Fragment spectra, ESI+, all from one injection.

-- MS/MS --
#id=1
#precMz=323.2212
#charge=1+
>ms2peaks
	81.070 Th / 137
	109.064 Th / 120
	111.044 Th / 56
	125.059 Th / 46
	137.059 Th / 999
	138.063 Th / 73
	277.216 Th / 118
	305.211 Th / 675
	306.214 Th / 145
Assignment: Ion formula C19H31O4+; adduct and structure open. Estimated probability 0.99. Observed at 785 s.
Annotated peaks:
  305.211 C19H29O3+
  277.216 C18H29O2+
  137.059 C8H9O2+
  125.059 C7H9O2+
  111.044 C6H7O2+
  109.064 C7H9O+
  81.070 C6H9+

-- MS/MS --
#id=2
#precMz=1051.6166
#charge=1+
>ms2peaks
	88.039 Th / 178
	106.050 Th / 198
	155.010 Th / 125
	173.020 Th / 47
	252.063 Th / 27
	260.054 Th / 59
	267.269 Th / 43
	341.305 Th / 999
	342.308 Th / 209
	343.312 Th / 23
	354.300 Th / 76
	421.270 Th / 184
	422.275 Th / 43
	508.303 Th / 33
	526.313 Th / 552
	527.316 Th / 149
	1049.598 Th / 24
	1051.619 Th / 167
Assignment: Ion formula C48H97N2O18P2+; adduct and structure open. Likely class: Glycerophospholipids. Estimated probability 0.95. Observed at 817 s.
Annotated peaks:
  1051.619 C48H97N2O18P2+ (precursor)
  354.300 C21H40NO3+
  341.305 C21H41O3+
  267.269 C18H35O+
  260.054 C6H15NO8P+
  173.020 C3H10O6P+
  155.010 C3H8O5P+
  106.050 C3H8NO3+
  88.039 C3H6NO2+

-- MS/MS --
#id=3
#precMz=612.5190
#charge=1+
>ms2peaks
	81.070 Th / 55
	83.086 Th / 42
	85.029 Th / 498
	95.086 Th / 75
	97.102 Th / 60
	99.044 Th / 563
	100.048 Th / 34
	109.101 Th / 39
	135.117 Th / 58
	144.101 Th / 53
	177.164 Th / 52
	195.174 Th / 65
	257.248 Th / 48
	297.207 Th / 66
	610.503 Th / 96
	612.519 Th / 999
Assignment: Formula only (level 4): ion C36H70NO6+; adduct uncertain. Observed at 1207 s.
Annotated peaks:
  612.519 C36H70NO6+ (precursor)
  297.207 C17H29O4+
  257.248 C16H33O2+
  195.174 C13H23O+
  177.164 C13H21+
  135.117 C10H15+
  109.101 C8H13+
  99.044 C5H7O2+
  97.102 C7H13+
  95.086 C7H11+
  85.029 C4H5O2+
  83.086 C6H11+
  81.070 C6H9+

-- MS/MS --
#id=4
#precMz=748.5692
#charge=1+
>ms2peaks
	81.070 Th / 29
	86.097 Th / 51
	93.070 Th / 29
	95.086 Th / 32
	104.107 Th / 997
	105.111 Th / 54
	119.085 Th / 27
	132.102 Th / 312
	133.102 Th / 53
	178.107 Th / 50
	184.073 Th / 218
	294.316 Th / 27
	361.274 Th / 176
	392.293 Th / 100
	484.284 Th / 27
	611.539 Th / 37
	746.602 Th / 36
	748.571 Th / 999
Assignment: Ion formula probably C44H78NO8+. Observed at 1240 s.
Annotated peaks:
  748.571 C44H78NO8+ (precursor)
  392.293 C24H40O4+•
  361.274 C23H37O3+
  178.107 C7H16NO4+
  132.102 C6H14NO2+
  104.107 C5H14NO+
  86.097 C5H12N+

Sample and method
Organism: Orbicella faveolata
Mass spectrometer: impact II
Preparation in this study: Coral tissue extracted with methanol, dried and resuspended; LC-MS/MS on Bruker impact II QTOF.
Run details: setting: ECA; material: coral tissue extract; health: healthy (SCTLD absent); time: Winter
Data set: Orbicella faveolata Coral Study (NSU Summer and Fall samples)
